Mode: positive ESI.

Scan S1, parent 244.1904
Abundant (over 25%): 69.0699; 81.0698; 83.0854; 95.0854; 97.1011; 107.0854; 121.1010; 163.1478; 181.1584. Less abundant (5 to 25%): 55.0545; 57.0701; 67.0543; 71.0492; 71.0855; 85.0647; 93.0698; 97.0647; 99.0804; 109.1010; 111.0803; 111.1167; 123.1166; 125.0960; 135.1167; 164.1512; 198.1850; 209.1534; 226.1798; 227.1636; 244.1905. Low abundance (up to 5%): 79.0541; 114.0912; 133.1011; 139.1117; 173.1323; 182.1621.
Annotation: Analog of Brassylic acid (O=C(O)CCCCCCCCCCCC(=O)O); mass difference -0.9840, +HN -O. That gives C13H25NO3 ([M+H]+). Suggests O replaced by NH (such as acid to amide). Treat the relationship as a lead only. tR 508 s.
Peak formulas, by exact mass: m/z 244.1905 C13H26NO3+ (precursor); m/z 227.1636 C13H23O3+ (NH3 lost); m/z 226.1798 C13H24NO2+ (H2O lost); m/z 209.1534 C13H21O2+ (H2O + NH3 lost); m/z 198.1850 C12H24NO+ (CH2O2 lost); m/z 181.1584 C12H21O+ (CH5NO2 lost); m/z 173.1323 C13H17+ (H9NO3 lost); m/z 163.1478 C12H19+ (CH7NO3 lost); m/z 139.1117 C9H15O+; m/z 135.1167 C10H15+; m/z 125.0960 C8H13O+; m/z 123.1166 C9H15+; m/z 114.0912 C6H12NO+; m/z 111.0803 C7H11O+; m/z 109.1010 C8H13+; m/z 107.0854 C8H11+; m/z 97.1011 C7H13+; m/z 97.0647 C6H9O+; m/z 95.0854 C7H11+; m/z 93.0698 C7H9+; m/z 85.0647 C5H9O+; m/z 83.0854 C6H11+; m/z 81.0698 C6H9+; m/z 79.0541 C6H7+; m/z 71.0855 C5H11+; m/z 71.0492 C4H7O+; m/z 69.0699 C5H9+; m/z 67.0543 C5H7+; m/z 57.0701 C4H9+; m/z 55.0545 C4H7+

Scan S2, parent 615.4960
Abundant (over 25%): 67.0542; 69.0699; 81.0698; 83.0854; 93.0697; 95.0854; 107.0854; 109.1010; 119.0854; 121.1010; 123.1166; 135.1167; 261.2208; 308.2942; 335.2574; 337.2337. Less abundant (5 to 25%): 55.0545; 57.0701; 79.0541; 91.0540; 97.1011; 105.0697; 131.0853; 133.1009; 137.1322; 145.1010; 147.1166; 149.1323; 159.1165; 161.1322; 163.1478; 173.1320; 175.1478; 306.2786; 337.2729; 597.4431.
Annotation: Composition C39H67O5+; not identified further. Class: Glycerolipids. tR 519 s.
Peak formulas, by exact mass: m/z 337.2729 C21H37O3+; m/z 335.2574 C21H35O3+; m/z 261.2208 C18H29O+; m/z 175.1478 C13H19+; m/z 173.1320 C13H17+; m/z 163.1478 C12H19+; m/z 161.1322 C12H17+; m/z 159.1165 C12H15+; m/z 149.1323 C11H17+; m/z 147.1166 C11H15+; m/z 145.1010 C11H13+; m/z 137.1322 C10H17+; m/z 135.1167 C10H15+; m/z 133.1009 C10H13+; m/z 131.0853 C10H11+; m/z 123.1166 C9H15+; m/z 119.0854 C9H11+; m/z 109.1010 C8H13+; m/z 107.0854 C8H11+; m/z 105.0697 C8H9+; m/z 97.1011 C7H13+; m/z 95.0854 C7H11+; m/z 93.0697 C7H9+; m/z 91.0540 C7H7+; m/z 83.0854 C6H11+; m/z 81.0698 C6H9+; m/z 79.0541 C6H7+; m/z 69.0699 C5H9+; m/z 67.0542 C5H7+; m/z 57.0701 C4H9+; m/z 55.0545 C4H7+

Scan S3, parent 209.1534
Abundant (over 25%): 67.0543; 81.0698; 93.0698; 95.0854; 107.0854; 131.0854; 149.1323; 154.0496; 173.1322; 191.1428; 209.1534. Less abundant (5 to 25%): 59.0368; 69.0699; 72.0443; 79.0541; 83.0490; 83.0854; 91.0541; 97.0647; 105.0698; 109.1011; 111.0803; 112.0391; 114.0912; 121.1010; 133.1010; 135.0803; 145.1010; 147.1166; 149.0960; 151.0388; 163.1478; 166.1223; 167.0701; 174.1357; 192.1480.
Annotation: Composition C13H21O2+; not identified further. tR 508 s.
Peak formulas, by exact mass: m/z 209.1534 C13H21O2+ (precursor); m/z 191.1428 C13H19O+ (H2O lost); m/z 173.1322 C13H17+ (2 H2O lost); m/z 163.1478 C12H19+ (CH2O2 lost); m/z 149.1323 C11H17+ (C2H4O2 lost); m/z 149.0960 C10H13O+ (C3H8O lost); m/z 147.1166 C11H15+ (C2H6O2 lost); m/z 145.1010 C11H13+ (C2H8O2 lost); m/z 135.0803 C9H11O+ (C4H10O lost); m/z 133.1010 C10H13+ (C3H8O2 lost); m/z 131.0854 C10H11+ (C3H10O2 lost); m/z 111.0803 C7H11O+ (C6H10O lost); m/z 109.1011 C8H13+; m/z 107.0854 C8H11+; m/z 105.0698 C8H9+; m/z 97.0647 C6H9O+; m/z 95.0854 C7H11+; m/z 93.0698 C7H9+; m/z 91.0541 C7H7+; m/z 83.0854 C6H11+; m/z 83.0490 C5H7O+; m/z 81.0698 C6H9+; m/z 79.0541 C6H7+; m/z 69.0699 C5H9+; m/z 67.0543 C5H7+

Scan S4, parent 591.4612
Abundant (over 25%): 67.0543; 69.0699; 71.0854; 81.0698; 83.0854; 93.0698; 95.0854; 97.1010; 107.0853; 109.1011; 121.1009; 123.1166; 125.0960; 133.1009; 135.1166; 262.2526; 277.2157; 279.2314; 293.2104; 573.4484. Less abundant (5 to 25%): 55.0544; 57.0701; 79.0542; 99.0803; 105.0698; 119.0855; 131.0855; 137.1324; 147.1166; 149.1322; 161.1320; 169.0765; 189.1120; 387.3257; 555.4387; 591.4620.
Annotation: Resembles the [M+H]+ spectrum of a known compound (CC(=O)OC(C)(C)C1CCC(C)(C2CCC3(C)C2CCC2C4(C)CCC(O)C(C)(C)C4CCC23C)O1, m/z 503.4095); the precursor differs by +C4H8O2. That gives C36H62O6 ([M+H]+). The scaffold is a hypothesis. tR 521 s.
Peak formulas, by exact mass: m/z 591.4620 C36H63O6+ (precursor); m/z 555.4387 C36H59O4+ (2 H2O lost); m/z 293.2104 C18H29O3+; m/z 279.2314 C18H31O2+; m/z 277.2157 C18H29O2+; m/z 161.1320 C12H17+; m/z 149.1322 C11H17+; m/z 147.1166 C11H15+; m/z 137.1324 C10H17+; m/z 135.1166 C10H15+; m/z 133.1009 C10H13+; m/z 123.1166 C9H15+; m/z 119.0855 C9H11+; m/z 109.1011 C8H13+; m/z 107.0853 C8H11+; m/z 105.0698 C8H9+; m/z 99.0803 C6H11O+; m/z 97.1010 C7H13+; m/z 95.0854 C7H11+; m/z 93.0698 C7H9+; m/z 83.0854 C6H11+; m/z 81.0698 C6H9+; m/z 69.0699 C5H9+; m/z 67.0543 C5H7+; m/z 55.0544 C4H7+

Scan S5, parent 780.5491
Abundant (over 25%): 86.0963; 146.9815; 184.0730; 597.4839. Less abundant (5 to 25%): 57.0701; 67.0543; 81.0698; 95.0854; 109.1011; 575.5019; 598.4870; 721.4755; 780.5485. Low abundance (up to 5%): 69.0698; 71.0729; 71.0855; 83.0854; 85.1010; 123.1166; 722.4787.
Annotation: Likely formula C42H80NO8P ([M+Na]+, ion C42H80NNaO8P+). Class: Glycerophospholipids. tR 512 s.
Peak formulas, by exact mass: m/z 780.5485 C42H80NNaO8P+ (precursor); m/z 721.4755 C39H71NaO8P+ (C3H9N lost); m/z 146.9815 C2H5NaO4P+; m/z 109.1011 C8H13+; m/z 95.0854 C7H11+; m/z 86.0963 C5H12N+; m/z 81.0698 C6H9+; m/z 71.0855 C5H11+; m/z 67.0543 C5H7+; m/z 57.0701 C4H9+

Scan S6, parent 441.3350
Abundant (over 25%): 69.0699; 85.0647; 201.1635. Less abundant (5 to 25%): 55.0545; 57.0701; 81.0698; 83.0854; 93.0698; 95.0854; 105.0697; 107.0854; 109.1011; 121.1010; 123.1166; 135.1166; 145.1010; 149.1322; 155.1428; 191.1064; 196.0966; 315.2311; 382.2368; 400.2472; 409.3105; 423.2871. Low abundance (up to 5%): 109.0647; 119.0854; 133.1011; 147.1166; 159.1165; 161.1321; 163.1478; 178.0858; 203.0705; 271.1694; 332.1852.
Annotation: Composition C29H45O3+; not identified further. tR 513 s.
Peak formulas, by exact mass: m/z 409.3105 C28H41O2+ (CH4O lost); m/z 315.2311 C21H31O2+; m/z 201.1635 C15H21+; m/z 191.1064 C12H15O2+; m/z 163.1478 C12H19+; m/z 159.1165 C12H15+; m/z 155.1428 C10H19O+; m/z 149.1322 C11H17+; m/z 147.1166 C11H15+; m/z 145.1010 C11H13+; m/z 135.1166 C10H15+; m/z 133.1011 C10H13+; m/z 123.1166 C9H15+; m/z 119.0854 C9H11+; m/z 109.1011 C8H13+; m/z 107.0854 C8H11+; m/z 105.0697 C8H9+; m/z 95.0854 C7H11+; m/z 93.0698 C7H9+; m/z 85.0647 C5H9O+; m/z 83.0854 C6H11+; m/z 81.0698 C6H9+; m/z 69.0699 C5H9+; m/z 57.0701 C4H9+; m/z 55.0545 C4H7+

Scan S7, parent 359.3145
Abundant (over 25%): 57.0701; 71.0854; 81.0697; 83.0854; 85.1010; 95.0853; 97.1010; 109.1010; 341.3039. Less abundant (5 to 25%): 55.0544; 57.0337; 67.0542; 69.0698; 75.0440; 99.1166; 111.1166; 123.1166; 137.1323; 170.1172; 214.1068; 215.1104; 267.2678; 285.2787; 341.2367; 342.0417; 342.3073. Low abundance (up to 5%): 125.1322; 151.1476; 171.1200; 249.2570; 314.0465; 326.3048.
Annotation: Likely formula C21H42O4 ([M+H]+, ion C21H43O4+). Class: Glycerolipids. tR 517 s.
Peak formulas, by exact mass: m/z 341.3039 C21H41O3+ (H2O lost); m/z 285.2787 C18H37O2+ (C3H6O2 lost); m/z 267.2678 C18H35O+ (C3H8O3 lost); m/z 249.2570 C18H33+; m/z 151.1476 C11H19+; m/z 137.1323 C10H17+; m/z 125.1322 C9H17+; m/z 123.1166 C9H15+; m/z 111.1166 C8H15+; m/z 109.1010 C8H13+; m/z 99.1166 C7H15+; m/z 97.1010 C7H13+; m/z 95.0853 C7H11+; m/z 85.1010 C6H13+; m/z 83.0854 C6H11+; m/z 81.0697 C6H9+; m/z 75.0440 C3H7O2+; m/z 71.0854 C5H11+; m/z 69.0698 C5H9+; m/z 67.0542 C5H7+; m/z 57.0701 C4H9+; m/z 57.0337 C3H5O+; m/z 55.0544 C4H7+

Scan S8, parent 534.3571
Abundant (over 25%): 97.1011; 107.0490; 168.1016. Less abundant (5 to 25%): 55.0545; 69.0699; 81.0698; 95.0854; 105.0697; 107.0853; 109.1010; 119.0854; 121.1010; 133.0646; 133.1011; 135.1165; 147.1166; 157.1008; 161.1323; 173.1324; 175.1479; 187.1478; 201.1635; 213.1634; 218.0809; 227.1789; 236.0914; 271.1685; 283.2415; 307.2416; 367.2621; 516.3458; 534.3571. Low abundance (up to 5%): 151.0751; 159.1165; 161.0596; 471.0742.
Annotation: Formula only (level 4): ion C34H48NO4+; adduct uncertain. tR 506 s.
Peak formulas, by exact mass: m/z 534.3571 C34H48NO4+ (precursor); m/z 516.3458 C34H46NO3+ (H2O lost); m/z 367.2621 C25H35O2+; m/z 307.2416 C23H31+; m/z 283.2415 C21H31+; m/z 271.1685 C18H23O2+; m/z 236.0914 C12H14NO4+; m/z 227.1789 C17H23+; m/z 218.0809 C12H12NO3+; m/z 213.1634 C16H21+; m/z 201.1635 C15H21+; m/z 187.1478 C14H19+; m/z 175.1479 C13H19+; m/z 173.1324 C13H17+; m/z 168.1016 C9H14NO2+; m/z 161.1323 C12H17+; m/z 161.0596 C10H9O2+; m/z 159.1165 C12H15+; m/z 157.1008 C12H13+; m/z 151.0751 C9H11O2+; m/z 147.1166 C11H15+; m/z 135.1165 C10H15+; m/z 133.1011 C10H13+; m/z 133.0646 C9H9O+; m/z 119.0854 C9H11+; m/z 109.1010 C8H13+; m/z 107.0853 C8H11+; m/z 107.0490 C7H7O+; m/z 105.0697 C8H9+; m/z 97.1011 C7H13+; m/z 95.0854 C7H11+; m/z 81.0698 C6H9+; m/z 69.0699 C5H9+; m/z 55.0545 C4H7+

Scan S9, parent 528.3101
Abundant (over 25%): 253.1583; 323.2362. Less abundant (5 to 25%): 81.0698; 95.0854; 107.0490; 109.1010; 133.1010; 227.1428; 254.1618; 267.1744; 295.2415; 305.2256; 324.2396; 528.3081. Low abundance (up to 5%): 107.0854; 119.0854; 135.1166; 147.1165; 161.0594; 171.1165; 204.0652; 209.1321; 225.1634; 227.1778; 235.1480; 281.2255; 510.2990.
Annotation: Composition C34H42NO4+; not identified further. tR 510 s.
Peak formulas, by exact mass: m/z 528.3081 C34H42NO4+ (precursor); m/z 323.2362 C23H31O+; m/z 305.2256 C23H29+; m/z 295.2415 C22H31+; m/z 267.1744 C19H23O+; m/z 253.1583 C18H21O+; m/z 235.1480 C18H19+; m/z 227.1428 C16H19O+; m/z 225.1634 C17H21+; m/z 209.1321 C16H17+; m/z 161.0594 C10H9O2+; m/z 133.1010 C10H13+; m/z 119.0854 C9H11+; m/z 109.1010 C8H13+; m/z 107.0490 C7H7O+; m/z 95.0854 C7H11+; m/z 81.0698 C6H9+

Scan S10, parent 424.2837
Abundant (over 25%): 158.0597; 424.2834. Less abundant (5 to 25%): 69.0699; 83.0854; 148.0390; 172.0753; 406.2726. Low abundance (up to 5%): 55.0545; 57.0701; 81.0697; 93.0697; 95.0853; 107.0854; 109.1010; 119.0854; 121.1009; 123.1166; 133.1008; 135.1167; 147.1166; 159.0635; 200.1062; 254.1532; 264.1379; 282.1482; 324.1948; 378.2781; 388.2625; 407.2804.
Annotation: Composition C27H38NO3+; not identified further. tR 507 s.
Peak formulas, by exact mass: m/z 424.2834 C27H38NO3+ (precursor); m/z 406.2726 C27H36NO2+ (H2O lost); m/z 378.2781 C26H36NO+ (CH2O2 lost); m/z 282.1482 C18H20NO2+; m/z 264.1379 C18H18NO+; m/z 254.1532 C17H20NO+; m/z 172.0753 C11H10NO+; m/z 158.0597 C10H8NO+; m/z 148.0390 C8H6NO2+; m/z 135.1167 C10H15+; m/z 109.1010 C8H13+; m/z 107.0854 C8H11+; m/z 95.0853 C7H11+; m/z 83.0854 C6H11+; m/z 81.0697 C6H9+; m/z 69.0699 C5H9+; m/z 57.0701 C4H9+

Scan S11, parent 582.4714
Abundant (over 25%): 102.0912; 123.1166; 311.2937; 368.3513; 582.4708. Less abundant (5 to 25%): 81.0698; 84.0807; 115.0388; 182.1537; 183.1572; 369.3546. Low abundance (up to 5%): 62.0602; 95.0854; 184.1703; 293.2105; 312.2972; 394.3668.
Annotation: Composition C34H64NO6+; not identified further. tR 522 s.
Peak formulas, by exact mass: m/z 582.4708 C34H64NO6+ (precursor); m/z 394.3668 C25H48NO2+; m/z 368.3513 C23H46NO2+; m/z 311.2937 C20H39O2+; m/z 182.1537 C11H20NO+; m/z 123.1166 C9H15+; m/z 115.0388 C5H7O3+; m/z 102.0912 C5H12NO+; m/z 95.0854 C7H11+; m/z 84.0807 C5H10N+; m/z 81.0698 C6H9+; m/z 62.0602 C2H8NO+

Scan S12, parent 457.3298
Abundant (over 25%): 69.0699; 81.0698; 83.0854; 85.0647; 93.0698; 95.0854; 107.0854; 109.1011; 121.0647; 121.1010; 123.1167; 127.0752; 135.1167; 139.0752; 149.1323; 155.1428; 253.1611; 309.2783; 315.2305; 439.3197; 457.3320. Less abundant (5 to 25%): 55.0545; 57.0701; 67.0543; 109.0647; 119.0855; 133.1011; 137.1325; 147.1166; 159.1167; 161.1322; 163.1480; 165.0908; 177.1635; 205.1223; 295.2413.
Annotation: Composition C29H45O4+; not identified further. tR 508 s.
Peak formulas, by exact mass: m/z 457.3320 C29H45O4+ (precursor); m/z 439.3197 C29H43O3+ (H2O lost); m/z 315.2305 C21H31O2+; m/z 309.2783 C20H37O2+; m/z 295.2413 C22H31+; m/z 205.1223 C13H17O2+; m/z 177.1635 C13H21+; m/z 165.0908 C10H13O2+; m/z 163.1480 C12H19+; m/z 161.1322 C12H17+; m/z 159.1167 C12H15+; m/z 155.1428 C10H19O+; m/z 149.1323 C11H17+; m/z 147.1166 C11H15+; m/z 139.0752 C8H11O2+; m/z 137.1325 C10H17+; m/z 135.1167 C10H15+; m/z 133.1011 C10H13+; m/z 127.0752 C7H11O2+; m/z 123.1167 C9H15+; m/z 121.0647 C8H9O+; m/z 119.0855 C9H11+; m/z 109.1011 C8H13+; m/z 109.0647 C7H9O+; m/z 107.0854 C8H11+; m/z 95.0854 C7H11+; m/z 93.0698 C7H9+; m/z 85.0647 C5H9O+; m/z 83.0854 C6H11+; m/z 81.0698 C6H9+; m/z 69.0699 C5H9+; m/z 67.0543 C5H7+; m/z 57.0701 C4H9+; m/z 55.0545 C4H7+

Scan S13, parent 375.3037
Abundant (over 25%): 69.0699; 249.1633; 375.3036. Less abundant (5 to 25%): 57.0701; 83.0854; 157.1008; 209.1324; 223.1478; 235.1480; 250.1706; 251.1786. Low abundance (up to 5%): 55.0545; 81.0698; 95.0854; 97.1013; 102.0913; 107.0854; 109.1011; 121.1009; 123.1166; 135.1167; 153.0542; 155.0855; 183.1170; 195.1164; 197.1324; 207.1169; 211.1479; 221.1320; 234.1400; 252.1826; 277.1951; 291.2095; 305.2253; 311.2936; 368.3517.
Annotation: Composition C28H39+; not identified further. tR 521 s.
Peak formulas, by exact mass: m/z 375.3036 C28H39+ (precursor); m/z 305.2253 C23H29+ (C5H10 lost); m/z 291.2095 C22H27+ (C6H12 lost); m/z 277.1951 C21H25+ (C7H14 lost); m/z 251.1786 C19H23+; m/z 250.1706 C19H22+•; m/z 249.1633 C19H21+; m/z 235.1480 C18H19+; m/z 223.1478 C17H19+; m/z 221.1320 C17H17+; m/z 211.1479 C16H19+; m/z 209.1324 C16H17+; m/z 207.1169 C16H15+; m/z 197.1324 C15H17+; m/z 195.1164 C15H15+; m/z 183.1170 C14H15+; m/z 157.1008 C12H13+; m/z 155.0855 C12H11+; m/z 135.1167 C10H15+; m/z 123.1166 C9H15+; m/z 109.1011 C8H13+; m/z 107.0854 C8H11+; m/z 97.1013 C7H13+; m/z 95.0854 C7H11+; m/z 83.0854 C6H11+; m/z 81.0698 C6H9+; m/z 69.0699 C5H9+; m/z 57.0701 C4H9+; m/z 55.0545 C4H7+

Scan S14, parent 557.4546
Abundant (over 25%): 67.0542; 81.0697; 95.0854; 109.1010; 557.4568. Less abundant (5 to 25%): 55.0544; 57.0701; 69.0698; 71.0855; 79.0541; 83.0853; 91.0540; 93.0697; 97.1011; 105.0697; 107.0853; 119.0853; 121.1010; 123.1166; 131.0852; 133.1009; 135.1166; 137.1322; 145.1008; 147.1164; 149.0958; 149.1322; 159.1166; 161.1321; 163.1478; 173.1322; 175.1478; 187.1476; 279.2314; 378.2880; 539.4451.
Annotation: Composition C36H61O4+; not identified further. Class: Fatty Acyls. tR 518 s.
Peak formulas, by exact mass: m/z 557.4568 C36H61O4+ (precursor); m/z 539.4451 C36H59O3+ (H2O lost); m/z 279.2314 C18H31O2+; m/z 187.1476 C14H19+; m/z 175.1478 C13H19+; m/z 173.1322 C13H17+; m/z 163.1478 C12H19+; m/z 161.1321 C12H17+; m/z 159.1166 C12H15+; m/z 149.1322 C11H17+; m/z 149.0958 C10H13O+; m/z 147.1164 C11H15+; m/z 145.1008 C11H13+; m/z 137.1322 C10H17+; m/z 135.1166 C10H15+; m/z 133.1009 C10H13+; m/z 131.0852 C10H11+; m/z 123.1166 C9H15+; m/z 119.0853 C9H11+; m/z 109.1010 C8H13+; m/z 107.0853 C8H11+; m/z 105.0697 C8H9+; m/z 97.1011 C7H13+; m/z 95.0854 C7H11+; m/z 93.0697 C7H9+; m/z 91.0540 C7H7+; m/z 83.0853 C6H11+; m/z 81.0697 C6H9+; m/z 79.0541 C6H7+; m/z 71.0855 C5H11+; m/z 69.0698 C5H9+; m/z 67.0542 C5H7+; m/z 57.0701 C4H9+; m/z 55.0544 C4H7+

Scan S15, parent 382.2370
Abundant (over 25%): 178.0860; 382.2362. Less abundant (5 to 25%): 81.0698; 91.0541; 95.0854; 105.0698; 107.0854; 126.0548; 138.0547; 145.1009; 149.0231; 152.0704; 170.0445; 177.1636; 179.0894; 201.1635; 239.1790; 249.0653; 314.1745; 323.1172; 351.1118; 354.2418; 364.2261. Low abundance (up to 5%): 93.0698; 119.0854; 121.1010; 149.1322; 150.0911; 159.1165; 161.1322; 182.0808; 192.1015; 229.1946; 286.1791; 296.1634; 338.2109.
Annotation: Composition C24H32NO3+; not identified further. tR 510 s.
Peak formulas, by exact mass: m/z 382.2362 C24H32NO3+ (precursor); m/z 364.2261 C24H30NO2+ (H2O lost); m/z 354.2418 C23H32NO2+ (CO lost); m/z 314.1745 C19H24NO3+ (C5H8 lost); m/z 296.1634 C19H22NO2+ (C5H10O lost); m/z 239.1790 C18H23+; m/z 201.1635 C15H21+; m/z 192.1015 C11H14NO2+; m/z 182.0808 C9H12NO3+; m/z 178.0860 C10H12NO2+; m/z 177.1636 C13H21+; m/z 161.1322 C12H17+; m/z 159.1165 C12H15+; m/z 152.0704 C8H10NO2+; m/z 149.0231 C8H5O3+; m/z 145.1009 C11H13+; m/z 138.0547 C7H8NO2+; m/z 126.0548 C6H8NO2+; m/z 107.0854 C8H11+; m/z 105.0698 C8H9+; m/z 95.0854 C7H11+; m/z 91.0541 C7H7+; m/z 81.0698 C6H9+

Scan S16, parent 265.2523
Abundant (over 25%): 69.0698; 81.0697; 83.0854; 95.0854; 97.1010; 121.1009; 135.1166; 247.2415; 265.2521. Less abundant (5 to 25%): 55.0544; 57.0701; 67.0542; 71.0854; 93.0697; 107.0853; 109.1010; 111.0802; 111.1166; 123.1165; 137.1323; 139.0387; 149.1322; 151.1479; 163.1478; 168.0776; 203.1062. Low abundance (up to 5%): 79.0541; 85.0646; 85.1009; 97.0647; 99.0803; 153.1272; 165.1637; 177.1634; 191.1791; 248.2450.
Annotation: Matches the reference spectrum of FA 18:1: C18H34O2, ion [M+H-H2O]+. Double-bond position and branching are not determined. Class: fatty acid. tR 517 s.
Peak formulas, by exact mass: m/z 265.2521 C18H33O+ (precursor); m/z 247.2415 C18H31+ (H2O lost); m/z 191.1791 C14H23+ (C4H10O lost); m/z 177.1634 C13H21+ (C5H12O lost); m/z 165.1637 C12H21+; m/z 163.1478 C12H19+; m/z 153.1272 C10H17O+; m/z 151.1479 C11H19+; m/z 149.1322 C11H17+; m/z 137.1323 C10H17+; m/z 135.1166 C10H15+; m/z 123.1165 C9H15+; m/z 111.1166 C8H15+; m/z 111.0802 C7H11O+; m/z 109.1010 C8H13+; m/z 107.0853 C8H11+; m/z 99.0803 C6H11O+; m/z 97.1010 C7H13+; m/z 97.0647 C6H9O+; m/z 95.0854 C7H11+; m/z 93.0697 C7H9+; m/z 85.1009 C6H13+; m/z 85.0646 C5H9O+; m/z 83.0854 C6H11+; m/z 81.0697 C6H9+; m/z 79.0541 C6H7+; m/z 71.0854 C5H11+; m/z 69.0698 C5H9+; m/z 67.0542 C5H7+; m/z 57.0701 C4H9+; m/z 55.0544 C4H7+

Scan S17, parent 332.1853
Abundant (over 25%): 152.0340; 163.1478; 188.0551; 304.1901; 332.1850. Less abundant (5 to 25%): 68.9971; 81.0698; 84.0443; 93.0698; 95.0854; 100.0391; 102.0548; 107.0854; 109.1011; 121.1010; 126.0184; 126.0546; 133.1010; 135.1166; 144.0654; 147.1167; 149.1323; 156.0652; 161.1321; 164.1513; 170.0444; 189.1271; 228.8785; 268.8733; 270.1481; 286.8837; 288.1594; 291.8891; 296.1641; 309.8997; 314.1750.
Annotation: Composition C19H26NO4+; not identified further. tR 514 s.
Peak formulas, by exact mass: m/z 332.1850 C19H26NO4+ (precursor); m/z 314.1750 C19H24NO3+ (H2O lost); m/z 304.1901 C18H26NO3+ (CO lost); m/z 296.1641 C19H22NO2+ (2 H2O lost); m/z 288.1594 C17H22NO3+ (C2H4O lost); m/z 270.1481 C17H20NO2+ (C2H6O2 lost); m/z 189.1271 C13H17O+; m/z 170.0444 C7H8NO4+; m/z 163.1478 C12H19+; m/z 161.1321 C12H17+; m/z 156.0652 C7H10NO3+; m/z 152.0340 C7H6NO3+; m/z 149.1323 C11H17+; m/z 147.1167 C11H15+; m/z 144.0654 C6H10NO3+; m/z 135.1166 C10H15+; m/z 133.1010 C10H13+; m/z 126.0546 C6H8NO2+; m/z 126.0184 C5H4NO3+; m/z 109.1011 C8H13+; m/z 107.0854 C8H11+; m/z 102.0548 C4H8NO2+; m/z 100.0391 C4H6NO2+; m/z 95.0854 C7H11+; m/z 93.0698 C7H9+; m/z 84.0443 C4H6NO+; m/z 81.0698 C6H9+; m/z 68.9971 C3HO2+

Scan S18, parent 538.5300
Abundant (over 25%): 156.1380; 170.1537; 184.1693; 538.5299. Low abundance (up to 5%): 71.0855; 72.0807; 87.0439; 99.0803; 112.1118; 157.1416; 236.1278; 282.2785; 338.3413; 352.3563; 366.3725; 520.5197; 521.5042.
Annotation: Likely formula C33H67N3O2 ([M+H]+, ion C33H68N3O2+). tR 522 s.
Peak formulas, by exact mass: m/z 538.5299 C33H68N3O2+ (precursor); m/z 521.5042 C33H65N2O2+ (NH3 lost); m/z 520.5197 C33H66N3O+ (H2O lost); m/z 366.3725 C24H48NO+; m/z 352.3563 C23H46NO+; m/z 338.3413 C22H44NO+; m/z 184.1693 C11H22NO+; m/z 170.1537 C10H20NO+; m/z 156.1380 C9H18NO+; m/z 72.0807 C4H10N+

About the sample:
Species: Alternaria
Acquired on: Q Exactive
Method: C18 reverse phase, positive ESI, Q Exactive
Material: fungal culture extract
Time: 3 weeks
Extract: ethyl acetate
Dataset: Chemical and Genetic Fungal Diversity
MassIVE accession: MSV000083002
